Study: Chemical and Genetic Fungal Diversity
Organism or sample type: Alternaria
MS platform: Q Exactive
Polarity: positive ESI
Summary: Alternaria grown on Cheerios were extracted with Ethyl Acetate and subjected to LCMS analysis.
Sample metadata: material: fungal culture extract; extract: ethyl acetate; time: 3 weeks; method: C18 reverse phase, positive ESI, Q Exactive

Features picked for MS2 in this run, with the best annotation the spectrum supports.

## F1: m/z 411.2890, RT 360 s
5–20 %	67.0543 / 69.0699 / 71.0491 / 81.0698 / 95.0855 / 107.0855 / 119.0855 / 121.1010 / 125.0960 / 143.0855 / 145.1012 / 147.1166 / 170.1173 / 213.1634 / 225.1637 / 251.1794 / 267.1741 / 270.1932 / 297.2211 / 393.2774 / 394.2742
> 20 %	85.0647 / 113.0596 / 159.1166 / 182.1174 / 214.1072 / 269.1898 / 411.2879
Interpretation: Ion formula C27H39O3+; adduct and structure open. Estimated probability 1.00.
Peaks: 67.0543 C5H7+ | 69.0699 C5H9+ | 71.0491 C4H7O+ | 81.0698 C6H9+ | 85.0647 C5H9O+ | 95.0855 C7H11+ | 107.0855 C8H11+ | 113.0596 C6H9O2+ | 119.0855 C9H11+ | 121.1010 C9H13+ | 125.0960 C8H13O+ | 143.0855 C11H11+ | 145.1012 C11H13+ | 147.1166 C11H15+ | 159.1166 C12H15+ | 213.1634 C16H21+ | 225.1637 C17H21+ | 251.1794 C19H23+ | 267.1741 C19H23O+ | 269.1898 C19H25O+ | 297.2211 C21H29O+ | 393.2774 C27H37O2+ | 411.2879 precursor

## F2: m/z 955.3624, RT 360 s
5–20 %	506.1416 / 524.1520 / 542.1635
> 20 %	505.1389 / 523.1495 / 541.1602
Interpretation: Not annotated.

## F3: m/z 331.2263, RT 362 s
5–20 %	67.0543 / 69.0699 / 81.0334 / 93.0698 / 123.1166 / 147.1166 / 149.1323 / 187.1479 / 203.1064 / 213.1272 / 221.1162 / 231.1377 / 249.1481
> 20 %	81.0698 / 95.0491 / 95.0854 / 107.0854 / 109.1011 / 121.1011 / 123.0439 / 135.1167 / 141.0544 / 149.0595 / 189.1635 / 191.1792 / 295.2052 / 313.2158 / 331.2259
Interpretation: Ion formula C21H31O3+; adduct and structure open. Estimated probability 1.00.
Peaks: 67.0543 C5H7+ | 69.0699 C5H9+ | 81.0334 C5H5O+ | 81.0698 C6H9+ | 93.0698 C7H9+ | 95.0491 C6H7O+ | 95.0854 C7H11+ | 107.0854 C8H11+ | 109.1011 C8H13+ | 121.1011 C9H13+ | 123.0439 C7H7O2+ | 123.1166 C9H15+ | 135.1167 C10H15+ | 141.0544 C7H9O3+ | 147.1166 C11H15+ | 149.0595 C9H9O2+ | 149.1323 C11H17+ | 187.1479 C14H19+ | 189.1635 C14H21+ | 191.1792 C14H23+ | 203.1064 C13H15O2+ | 213.1272 C15H17O+ | 221.1162 C13H17O3+ | 231.1377 C15H19O2+ | 249.1481 C15H21O3+ | 295.2052 C21H27O+ | 313.2158 C21H29O2+ | 331.2259 precursor

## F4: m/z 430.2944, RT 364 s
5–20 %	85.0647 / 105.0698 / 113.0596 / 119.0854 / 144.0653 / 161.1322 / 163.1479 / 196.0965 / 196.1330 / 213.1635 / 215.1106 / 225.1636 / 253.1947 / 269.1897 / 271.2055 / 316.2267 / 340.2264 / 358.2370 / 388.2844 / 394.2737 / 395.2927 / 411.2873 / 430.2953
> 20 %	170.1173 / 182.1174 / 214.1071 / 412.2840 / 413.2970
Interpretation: Level 3: C26H39NO4 | [M+H]+ | C12C=CC(C3(C)OC3C)C(C(=O)c3c(O)c(C(C)CC)n(C)c3O)C1C(C)CC(C)C2 or isomer.
Peaks: 105.0698 C8H9+ | 119.0854 C9H11+ | 161.1322 C12H17+ | 163.1479 C12H19+ | 170.1173 C9H16NO2+ | 182.1174 C10H16NO2+ | 196.0965 C10H14NO3+ | 196.1330 C11H18NO2+ | 213.1635 C16H21+ | 214.1071 C10H16NO4+ | 225.1636 C17H21+ | 316.2267 C20H30NO2+ | 340.2264 C22H30NO2+ | 358.2370 C22H32NO3+ | 388.2844 C24H38NO3+ | 394.2737 C26H36NO2+ | 412.2840 C26H38NO3+ | 430.2953 precursor

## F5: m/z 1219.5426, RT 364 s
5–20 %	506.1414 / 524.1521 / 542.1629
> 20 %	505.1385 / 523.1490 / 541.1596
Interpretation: Unassigned.

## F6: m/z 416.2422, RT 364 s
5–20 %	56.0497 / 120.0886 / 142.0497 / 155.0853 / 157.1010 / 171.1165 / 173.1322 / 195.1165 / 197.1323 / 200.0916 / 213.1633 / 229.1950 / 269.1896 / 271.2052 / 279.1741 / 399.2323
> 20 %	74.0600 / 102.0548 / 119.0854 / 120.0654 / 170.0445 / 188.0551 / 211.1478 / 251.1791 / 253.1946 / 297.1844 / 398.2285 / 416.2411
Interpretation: C24H34NO5+; most likely C24H33NO5 as [M+H]+. No structure assigned. Estimated probability 0.86.
Peaks: 56.0497 C3H6N+ | 74.0600 C3H8NO+ | 102.0548 C4H8NO2+ | 119.0854 C9H11+ | 120.0654 C4H10NO3+ | 142.0497 C6H8NO3+ | 155.0853 C12H11+ | 157.1010 C12H13+ | 170.0445 C7H8NO4+ | 171.1165 C13H15+ | 173.1322 C13H17+ | 188.0551 C7H10NO5+ | 195.1165 C15H15+ | 197.1323 C15H17+ | 200.0916 C9H14NO4+ | 211.1478 C16H19+ | 213.1633 C16H21+ | 229.1950 C17H25+ | 251.1791 C19H23+ | 253.1946 C19H25+ | 269.1896 C19H25O+ | 271.2052 C19H27O+ | 279.1741 C20H23O+ | 297.1844 C20H25O2+ | 416.2411 precursor

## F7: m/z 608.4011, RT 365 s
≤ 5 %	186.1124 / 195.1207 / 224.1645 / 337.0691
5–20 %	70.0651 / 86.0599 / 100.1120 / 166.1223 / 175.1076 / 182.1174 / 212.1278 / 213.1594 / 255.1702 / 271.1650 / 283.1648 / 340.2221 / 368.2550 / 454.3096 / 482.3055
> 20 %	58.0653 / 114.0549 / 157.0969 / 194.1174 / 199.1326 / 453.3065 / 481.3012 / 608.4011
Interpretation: C31H54N5O7+; most likely C31H53N5O7 as [M+H]+. No structure assigned. Estimated probability 1.00.
Peaks: 58.0653 C3H8N+ | 70.0651 C4H8N+ | 86.0599 C4H8NO+ | 100.1120 C6H14N+ | 114.0549 C5H8NO2+ | 157.0969 C7H13N2O2+ | 166.1223 C10H16NO+ | 175.1076 C7H15N2O3+ | 182.1174 C10H16NO2+ | 186.1124 C9H16NO3+ | 194.1174 C11H16NO2+ | 199.1326 C11H19O3+ | 212.1278 C11H18NO3+ | 213.1594 C11H21N2O2+ | 224.1645 C13H22NO2+ | 255.1702 C13H23N2O3+ | 271.1650 C13H23N2O4+ | 283.1648 C14H23N2O4+ | 340.2221 C17H30N3O4+ | 453.3065 C23H41N4O5+ | 481.3012 C24H41N4O6+ | 608.4011 precursor
Structure candidates for C31H53N5O7 [M+H]+, most likely first: CCC(C)C1NC(=O)C2CCCN2C(=O)C(C(C)CC)OC(=O)CCNC(=O)C(C)N(C)C(=O)C(C(C)CC)N(C)C1=O (7%) | CCC(C)C1N=C(O)C2CCCN2C(=O)C(CC(C)C)OC(=O)CCN=C(O)C(C)N(C)C(=O)C(C(C)CC)N(C)C1=O (6%) | other (87%)

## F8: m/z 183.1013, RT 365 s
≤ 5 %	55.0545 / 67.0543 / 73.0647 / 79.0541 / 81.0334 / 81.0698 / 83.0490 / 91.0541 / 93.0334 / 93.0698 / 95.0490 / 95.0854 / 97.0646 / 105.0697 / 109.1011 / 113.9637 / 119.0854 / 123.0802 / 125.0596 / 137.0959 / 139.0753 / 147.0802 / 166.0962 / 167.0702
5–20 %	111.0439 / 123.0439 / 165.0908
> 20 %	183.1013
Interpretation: Ion formula C10H15O3+; adduct and structure open. Estimated probability 1.00.
Peaks: 55.0545 C4H7+ | 67.0543 C5H7+ | 73.0647 C4H9O+ | 79.0541 C6H7+ | 81.0334 C5H5O+ | 81.0698 C6H9+ | 83.0490 C5H7O+ | 91.0541 C7H7+ | 93.0334 C6H5O+ | 93.0698 C7H9+ | 95.0490 C6H7O+ | 95.0854 C7H11+ | 97.0646 C6H9O+ | 105.0697 C8H9+ | 109.1011 C8H13+ | 111.0439 C6H7O2+ | 119.0854 C9H11+ | 123.0439 C7H7O2+ | 123.0802 C8H11O+ | 125.0596 C7H9O2+ | 137.0959 C9H13O+ | 139.0753 C8H11O2+ | 147.0802 C10H11O+ | 165.0908 C10H13O2+ | 167.0702 C9H11O3+ | 183.1013 precursor

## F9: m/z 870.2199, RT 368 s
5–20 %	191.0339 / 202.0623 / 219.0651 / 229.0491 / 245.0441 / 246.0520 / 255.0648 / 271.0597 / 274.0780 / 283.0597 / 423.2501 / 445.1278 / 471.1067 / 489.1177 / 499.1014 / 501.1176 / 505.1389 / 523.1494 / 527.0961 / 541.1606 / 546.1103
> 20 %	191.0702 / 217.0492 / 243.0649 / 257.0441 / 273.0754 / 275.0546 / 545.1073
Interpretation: Not annotated.

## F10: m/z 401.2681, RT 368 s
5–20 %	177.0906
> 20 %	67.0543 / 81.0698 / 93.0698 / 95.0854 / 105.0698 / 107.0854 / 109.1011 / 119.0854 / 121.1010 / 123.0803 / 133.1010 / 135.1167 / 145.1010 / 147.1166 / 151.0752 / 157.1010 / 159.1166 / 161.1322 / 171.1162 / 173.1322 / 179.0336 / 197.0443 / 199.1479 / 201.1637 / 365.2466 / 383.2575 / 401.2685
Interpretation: Ion formula C25H37O4+; adduct and structure open. Estimated probability 1.00.
Peaks: 67.0543 C5H7+ | 81.0698 C6H9+ | 93.0698 C7H9+ | 95.0854 C7H11+ | 105.0698 C8H9+ | 107.0854 C8H11+ | 109.1011 C8H13+ | 119.0854 C9H11+ | 121.1010 C9H13+ | 123.0803 C8H11O+ | 133.1010 C10H13+ | 135.1167 C10H15+ | 145.1010 C11H13+ | 147.1166 C11H15+ | 151.0752 C9H11O2+ | 157.1010 C12H13+ | 159.1166 C12H15+ | 161.1322 C12H17+ | 171.1162 C13H15+ | 173.1322 C13H17+ | 177.0906 C11H13O2+ | 179.0336 C9H7O4+ | 199.1479 C15H19+ | 201.1637 C15H21+ | 365.2466 C25H33O2+ | 383.2575 C25H35O3+ | 401.2685 precursor

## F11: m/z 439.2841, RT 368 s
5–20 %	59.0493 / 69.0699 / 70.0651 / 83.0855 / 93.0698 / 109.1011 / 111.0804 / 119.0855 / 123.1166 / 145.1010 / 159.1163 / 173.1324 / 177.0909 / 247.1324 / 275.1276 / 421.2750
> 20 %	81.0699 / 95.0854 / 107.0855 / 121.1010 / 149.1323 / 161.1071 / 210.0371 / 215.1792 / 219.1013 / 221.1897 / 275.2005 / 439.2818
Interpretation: Level 4: C28H39O4+.
Peaks: 59.0493 C3H7O+ | 69.0699 C5H9+ | 81.0699 C6H9+ | 83.0855 C6H11+ | 93.0698 C7H9+ | 95.0854 C7H11+ | 107.0855 C8H11+ | 109.1011 C8H13+ | 111.0804 C7H11O+ | 119.0855 C9H11+ | 121.1010 C9H13+ | 123.1166 C9H15+ | 145.1010 C11H13+ | 149.1323 C11H17+ | 159.1163 C12H15+ | 173.1324 C13H17+ | 177.0909 C11H13O2+ | 215.1792 C16H23+ | 219.1013 C13H15O3+ | 221.1897 C15H25O+ | 247.1324 C15H19O3+ | 275.1276 C16H19O4+ | 275.2005 C18H27O2+ | 439.2818 precursor

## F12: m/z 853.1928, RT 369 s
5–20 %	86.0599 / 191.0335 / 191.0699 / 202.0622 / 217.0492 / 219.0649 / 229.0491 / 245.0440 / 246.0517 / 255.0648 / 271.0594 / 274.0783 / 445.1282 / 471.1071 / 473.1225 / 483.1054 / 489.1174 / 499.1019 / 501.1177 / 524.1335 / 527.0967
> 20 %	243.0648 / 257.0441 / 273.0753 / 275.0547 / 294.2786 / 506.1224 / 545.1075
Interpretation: Unknown.
